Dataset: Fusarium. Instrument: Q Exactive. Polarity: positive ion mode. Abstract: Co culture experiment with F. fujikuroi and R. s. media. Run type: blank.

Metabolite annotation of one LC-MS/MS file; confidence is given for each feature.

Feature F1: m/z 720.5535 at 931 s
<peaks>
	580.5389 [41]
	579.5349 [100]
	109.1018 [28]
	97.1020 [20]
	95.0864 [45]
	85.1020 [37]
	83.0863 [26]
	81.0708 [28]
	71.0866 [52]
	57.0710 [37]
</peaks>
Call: Ion formula C39H79NO8P+; adduct and structure open.

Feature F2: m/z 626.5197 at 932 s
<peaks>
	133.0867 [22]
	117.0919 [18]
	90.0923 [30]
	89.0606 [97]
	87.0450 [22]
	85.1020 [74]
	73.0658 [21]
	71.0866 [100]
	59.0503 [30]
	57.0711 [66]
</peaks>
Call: Ion formula C33H72NO9+; adduct and structure open.

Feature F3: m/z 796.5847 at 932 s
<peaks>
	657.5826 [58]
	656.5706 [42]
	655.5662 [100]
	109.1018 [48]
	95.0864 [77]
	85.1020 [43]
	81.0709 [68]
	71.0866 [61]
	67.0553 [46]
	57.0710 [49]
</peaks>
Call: phosphatidylethanolamine; PE 40:4; C45H82NO8P; [M+H]+.

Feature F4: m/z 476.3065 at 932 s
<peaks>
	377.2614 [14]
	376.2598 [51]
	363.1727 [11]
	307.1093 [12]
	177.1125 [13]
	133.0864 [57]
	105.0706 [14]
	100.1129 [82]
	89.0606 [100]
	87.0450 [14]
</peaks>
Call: Ion formula C20H46NO11+; adduct and structure open.

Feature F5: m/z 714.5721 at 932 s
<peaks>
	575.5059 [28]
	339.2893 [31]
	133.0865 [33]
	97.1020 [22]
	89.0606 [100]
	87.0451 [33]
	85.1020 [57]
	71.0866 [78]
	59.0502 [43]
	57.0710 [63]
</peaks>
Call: Peaks explained: 339.2893 C21H39O3+, 87.0451 C4H7O2+, 85.1020 C6H13+, 71.0866 C5H11+, 59.0502 C3H7O+, 57.0710 C4H9+. Ion C37H80NO11+, likely [M+NH4]+ of C37H76O11; structure open.
Structure candidates for C37H76O11 [M+NH4]+, most likely first: CCCCCCCCCCCCCCCCCOCCOCCOCCOCCOCCOCCOCCOCCOCCOCCO: 0.10; other: 0.90

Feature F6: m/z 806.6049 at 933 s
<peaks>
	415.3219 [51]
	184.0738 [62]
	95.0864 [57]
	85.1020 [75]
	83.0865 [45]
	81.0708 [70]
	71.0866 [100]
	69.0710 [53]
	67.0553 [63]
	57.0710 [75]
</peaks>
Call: Ion formula C47H85NO7P+; adduct and structure open. Another ion of the same compound would help confirm this.

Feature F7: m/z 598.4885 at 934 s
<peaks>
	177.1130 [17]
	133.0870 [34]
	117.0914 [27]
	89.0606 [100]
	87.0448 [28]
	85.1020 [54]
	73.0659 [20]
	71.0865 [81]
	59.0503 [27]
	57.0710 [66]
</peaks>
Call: Ion C31H68NO9+, likely [M+NH4]+ of C31H64O9; structure open. Class: Organooxygen compounds.
Structure candidates for C31H64O9 [M+NH4]+, most likely first: CCCCCCCCCCCCCCCOCCOCCOCCOCCOCCOCCOCCOCCO: 0.30; other: 0.70

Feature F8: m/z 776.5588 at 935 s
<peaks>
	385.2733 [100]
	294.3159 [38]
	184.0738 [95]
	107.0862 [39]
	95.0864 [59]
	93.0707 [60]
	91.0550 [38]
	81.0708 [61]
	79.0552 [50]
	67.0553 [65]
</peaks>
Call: Fragments: 184.0738 C5H15NO4P+, 93.0707 C7H9+, 81.0708 C6H9+, 67.0553 C5H7+. Ion formula C45H79NO7P+; adduct and structure open. Class: Glycerophospholipids.

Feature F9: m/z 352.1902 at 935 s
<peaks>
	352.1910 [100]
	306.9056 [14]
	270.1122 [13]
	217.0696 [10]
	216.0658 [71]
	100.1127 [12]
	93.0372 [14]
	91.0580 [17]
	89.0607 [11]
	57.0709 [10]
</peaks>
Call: Fragments: 270.1122 C16H16NO3+, 216.0658 C12H10NO3+, 100.1127 C6H14N+, 57.0709 C4H9+. Ion formula C22H26NO3+; adduct and structure open.

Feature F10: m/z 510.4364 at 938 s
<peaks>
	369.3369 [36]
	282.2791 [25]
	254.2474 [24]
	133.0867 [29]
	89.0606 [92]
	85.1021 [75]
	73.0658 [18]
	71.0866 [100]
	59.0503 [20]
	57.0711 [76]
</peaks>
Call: Assigned ions: 71.0866 C5H11+, 57.0711 C4H9+. Ion formula C27H60NO7+; adduct and structure open.

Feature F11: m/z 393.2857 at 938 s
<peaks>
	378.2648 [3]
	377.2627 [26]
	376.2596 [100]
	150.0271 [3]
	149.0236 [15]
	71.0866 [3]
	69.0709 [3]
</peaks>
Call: Ion formula probably C21H37N4O3+.
Structure candidates for C21H33N3O3 [M+NH4]+, most likely first: CC(C)(C)C(=O)Nc1cc(NC(=O)C(C)(C)C)cc(NC(=O)C(C)(C)C)c1: 0.25; other: 0.75

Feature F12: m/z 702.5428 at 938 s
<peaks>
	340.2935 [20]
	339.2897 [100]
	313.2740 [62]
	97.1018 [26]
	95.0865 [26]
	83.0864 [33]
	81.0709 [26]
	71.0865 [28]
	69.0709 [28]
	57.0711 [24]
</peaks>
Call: Fragment formulas: 339.2897 C21H39O3+, 313.2740 C19H37O3+. Ion formula C39H77NO7P+; adduct and structure open.

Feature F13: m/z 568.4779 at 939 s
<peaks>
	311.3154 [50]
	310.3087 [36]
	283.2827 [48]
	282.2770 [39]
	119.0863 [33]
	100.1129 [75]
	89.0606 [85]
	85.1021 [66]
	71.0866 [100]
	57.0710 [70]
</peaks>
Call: Ion formula C30H66NO8+; adduct and structure open.

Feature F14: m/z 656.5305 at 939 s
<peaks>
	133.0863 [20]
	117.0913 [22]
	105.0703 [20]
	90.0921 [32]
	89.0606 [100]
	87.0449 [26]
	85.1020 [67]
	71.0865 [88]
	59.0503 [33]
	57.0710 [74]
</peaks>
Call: Ion formula C34H74NO10+; adduct and structure open.

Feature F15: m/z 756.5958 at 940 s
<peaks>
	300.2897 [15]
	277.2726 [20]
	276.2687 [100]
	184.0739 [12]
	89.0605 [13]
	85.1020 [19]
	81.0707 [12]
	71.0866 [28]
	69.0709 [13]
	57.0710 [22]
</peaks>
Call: [M+H]+ of HexCer 37:2;O3, C43H81NO9.

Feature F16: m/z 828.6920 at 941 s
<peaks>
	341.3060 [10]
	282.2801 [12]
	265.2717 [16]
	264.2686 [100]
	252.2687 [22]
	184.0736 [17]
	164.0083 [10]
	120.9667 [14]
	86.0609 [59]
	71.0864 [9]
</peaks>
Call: [M+H]+ of HexCer 42:1;O3, C48H93NO9.

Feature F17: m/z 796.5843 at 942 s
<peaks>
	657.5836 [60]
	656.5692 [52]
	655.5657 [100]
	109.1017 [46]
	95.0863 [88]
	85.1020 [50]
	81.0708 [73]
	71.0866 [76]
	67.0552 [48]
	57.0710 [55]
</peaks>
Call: Level 3: PE 40:4 | C45H82NO8P | [M+H]+. Sum composition; the individual chains are not resolved.

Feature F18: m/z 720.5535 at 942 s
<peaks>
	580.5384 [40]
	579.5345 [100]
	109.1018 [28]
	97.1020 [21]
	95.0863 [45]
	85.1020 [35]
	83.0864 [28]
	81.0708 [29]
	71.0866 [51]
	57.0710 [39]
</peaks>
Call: Ion formula C39H79NO8P+; adduct and structure open.

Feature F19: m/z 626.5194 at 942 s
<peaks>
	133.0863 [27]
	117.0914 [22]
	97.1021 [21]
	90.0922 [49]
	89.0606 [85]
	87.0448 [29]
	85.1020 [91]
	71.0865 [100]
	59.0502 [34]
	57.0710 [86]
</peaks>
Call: Main product ions: 85.1020 C6H13+, 71.0865 C5H11+, 57.0710 C4H9+. Ion formula C33H72NO9+; adduct and structure open.

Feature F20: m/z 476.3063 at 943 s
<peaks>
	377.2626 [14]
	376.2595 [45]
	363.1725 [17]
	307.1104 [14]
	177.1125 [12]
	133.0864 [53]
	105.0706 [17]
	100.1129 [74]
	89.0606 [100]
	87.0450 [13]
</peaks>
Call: Ion formula C20H46NO11+; adduct and structure open.

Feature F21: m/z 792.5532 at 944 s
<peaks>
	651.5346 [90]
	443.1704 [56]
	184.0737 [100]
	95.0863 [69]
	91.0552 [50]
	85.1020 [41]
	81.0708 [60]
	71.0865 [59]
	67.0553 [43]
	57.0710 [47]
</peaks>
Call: Ion formula C45H79NO8P+; adduct and structure open.

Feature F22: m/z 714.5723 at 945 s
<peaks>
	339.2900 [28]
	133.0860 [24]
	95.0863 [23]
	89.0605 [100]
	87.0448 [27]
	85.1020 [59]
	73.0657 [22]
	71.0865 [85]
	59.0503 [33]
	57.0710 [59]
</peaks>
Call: Fragment formulas: 339.2900 C21H39O3+, 87.0448 C4H7O2+, 85.1020 C6H13+, 71.0865 C5H11+, 59.0503 C3H7O+, 57.0710 C4H9+. Ion C37H80NO11+, likely [M+NH4]+ of C37H76O11; structure open.
Structure candidates for C37H76O11 [M+NH4]+, most likely first: CCCCCCCCCCCCCCCCCOCCOCCOCCOCCOCCOCCOCCOCCOCCOCCO: 0.10; other: 0.90

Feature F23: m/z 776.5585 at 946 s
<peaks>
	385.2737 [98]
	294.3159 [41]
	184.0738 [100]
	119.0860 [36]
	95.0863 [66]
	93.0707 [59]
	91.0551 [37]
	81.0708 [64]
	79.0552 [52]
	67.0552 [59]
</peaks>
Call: Ion formula C45H79NO7P+; adduct and structure open.

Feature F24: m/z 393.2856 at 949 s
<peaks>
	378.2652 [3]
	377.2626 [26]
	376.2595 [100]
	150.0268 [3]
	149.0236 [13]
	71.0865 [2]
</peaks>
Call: Peaks explained: 376.2595 C21H34N3O3+, 149.0236 C8H5O3+. Ion formula probably C21H37N4O3+.
Structure candidates for C21H33N3O3 [M+NH4]+, most likely first: CC(C)(C)C(=O)Nc1cc(NC(=O)C(C)(C)C)cc(NC(=O)C(C)(C)C)c1: 0.25; other: 0.75

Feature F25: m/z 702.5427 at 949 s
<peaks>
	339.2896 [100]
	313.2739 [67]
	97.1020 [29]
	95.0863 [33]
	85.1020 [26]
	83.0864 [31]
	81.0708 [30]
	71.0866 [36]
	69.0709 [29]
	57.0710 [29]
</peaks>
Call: Peaks explained: 339.2896 C21H39O3+, 313.2739 C19H37O3+, 95.0863 C7H11+, 71.0866 C5H11+. Ion formula C39H77NO7P+; adduct and structure open.

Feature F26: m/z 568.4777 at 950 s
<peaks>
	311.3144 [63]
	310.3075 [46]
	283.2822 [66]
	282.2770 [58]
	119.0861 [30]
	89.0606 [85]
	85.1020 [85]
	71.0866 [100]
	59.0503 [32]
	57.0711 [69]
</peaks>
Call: Ion formula C30H66NO8+; adduct and structure open.

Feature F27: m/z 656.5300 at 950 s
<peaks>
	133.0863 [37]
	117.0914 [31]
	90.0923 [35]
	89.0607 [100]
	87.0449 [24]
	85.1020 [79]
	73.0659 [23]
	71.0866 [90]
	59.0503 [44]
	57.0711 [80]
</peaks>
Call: Peaks explained: 117.0914 C6H13O2+, 87.0449 C4H7O2+, 85.1020 C6H13+, 71.0866 C5H11+, 59.0503 C3H7O+, 57.0711 C4H9+. Ion formula C34H74NO10+; adduct and structure open. Class: Organooxygen compounds.

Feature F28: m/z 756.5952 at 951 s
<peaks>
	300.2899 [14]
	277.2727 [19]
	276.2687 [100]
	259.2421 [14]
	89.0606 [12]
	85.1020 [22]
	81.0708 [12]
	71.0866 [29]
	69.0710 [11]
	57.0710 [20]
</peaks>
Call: [M+H]+ of HexCer 37:2;O3, C43H81NO9.

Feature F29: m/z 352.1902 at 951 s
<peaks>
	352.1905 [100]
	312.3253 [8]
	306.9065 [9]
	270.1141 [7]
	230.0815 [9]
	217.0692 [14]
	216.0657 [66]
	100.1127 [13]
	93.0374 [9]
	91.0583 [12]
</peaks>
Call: Main product ions: 270.1141 C16H16NO3+, 230.0815 C13H12NO3+, 216.0657 C12H10NO3+, 100.1127 C6H14N+. Ion formula C22H26NO3+; adduct and structure open.

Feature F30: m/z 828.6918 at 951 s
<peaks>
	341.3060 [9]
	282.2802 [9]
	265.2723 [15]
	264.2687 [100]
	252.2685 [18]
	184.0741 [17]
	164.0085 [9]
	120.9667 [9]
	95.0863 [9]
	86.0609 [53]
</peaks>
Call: Fragment formulas: 341.3060 C21H41O3+, 282.2802 C18H36NO+, 264.2687 C18H34N+, 252.2685 C17H34N+, 95.0863 C7H11+, 86.0609 C4H8NO+. [M+H]+ of HexCer 42:1;O3, C48H93NO9.

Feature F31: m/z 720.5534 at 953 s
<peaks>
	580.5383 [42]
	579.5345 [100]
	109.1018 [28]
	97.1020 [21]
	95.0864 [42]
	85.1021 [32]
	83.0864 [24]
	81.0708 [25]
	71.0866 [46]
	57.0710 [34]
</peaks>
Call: Ion formula C39H79NO8P+; adduct and structure open.

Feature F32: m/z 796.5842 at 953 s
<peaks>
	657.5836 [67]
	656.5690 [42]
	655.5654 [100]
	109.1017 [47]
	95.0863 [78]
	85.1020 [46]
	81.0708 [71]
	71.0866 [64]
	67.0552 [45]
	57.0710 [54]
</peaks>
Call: Fragment formulas: 655.5654 C43H75O4+, 95.0863 C7H11+. Lipid: PE 40:4 (C45H82NO8P, [M+H]+). Only the total of carbons and double bonds is known.

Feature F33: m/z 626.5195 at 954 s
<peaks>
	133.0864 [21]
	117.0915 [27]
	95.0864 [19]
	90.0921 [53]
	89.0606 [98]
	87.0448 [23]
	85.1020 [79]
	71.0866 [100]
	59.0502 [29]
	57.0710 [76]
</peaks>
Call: Ion formula C33H72NO9+; adduct and structure open. Class: Organooxygen compounds.

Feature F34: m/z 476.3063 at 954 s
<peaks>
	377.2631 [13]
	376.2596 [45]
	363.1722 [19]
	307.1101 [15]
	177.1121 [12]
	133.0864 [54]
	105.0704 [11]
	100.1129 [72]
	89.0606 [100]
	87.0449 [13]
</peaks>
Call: Fragments: 177.1121 C8H17O4+, 133.0864 C6H13O3+, 105.0704 C8H9+, 89.0606 C4H9O2+, 87.0449 C4H7O2+. Ion formula C20H46NO11+; adduct and structure open.

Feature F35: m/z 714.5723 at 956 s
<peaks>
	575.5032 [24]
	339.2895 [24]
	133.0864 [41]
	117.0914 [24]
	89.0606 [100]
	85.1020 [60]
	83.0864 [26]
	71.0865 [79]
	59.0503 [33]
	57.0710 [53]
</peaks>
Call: Ion C37H80NO11+, likely [M+NH4]+ of C37H76O11; structure open.
Structure candidates for C37H76O11 [M+NH4]+, most likely first: CCCCCCCCCCCCCCCCCOCCOCCOCCOCCOCCOCCOCCOCCOCCOCCO: 0.10; other: 0.90

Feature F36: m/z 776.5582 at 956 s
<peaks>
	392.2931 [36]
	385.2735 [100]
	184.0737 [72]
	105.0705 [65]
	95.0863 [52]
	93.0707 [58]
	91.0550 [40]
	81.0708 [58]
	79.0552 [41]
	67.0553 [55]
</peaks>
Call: Ion formula C45H79NO7P+; adduct and structure open.

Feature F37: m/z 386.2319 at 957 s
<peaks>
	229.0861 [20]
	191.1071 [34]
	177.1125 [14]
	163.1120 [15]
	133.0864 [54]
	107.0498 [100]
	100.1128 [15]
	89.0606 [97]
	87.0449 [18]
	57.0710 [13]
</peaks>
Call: Ion C23H32NO4+, likely [M+NH4]+ of C23H28O4; structure open. Class: Benzene and substituted derivatives.
Structure candidates for C23H28O4 [M+NH4]+, most likely first: CC(C)(C)c1cc(C=O)cc(Cc2cc(C=O)cc(C(C)(C)C)c2O)c1O: 0.10; CC(C)(C)c1cc(Cc2cc(C=O)c(O)c(C(C)(C)C)c2)cc(C=O)c1O: 0.05; other: 0.85

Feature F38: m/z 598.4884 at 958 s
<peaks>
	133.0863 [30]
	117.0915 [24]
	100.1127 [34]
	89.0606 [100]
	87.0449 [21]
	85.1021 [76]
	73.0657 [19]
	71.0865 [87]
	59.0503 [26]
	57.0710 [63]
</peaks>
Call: Ion formula C31H68NO9+; adduct and structure open.
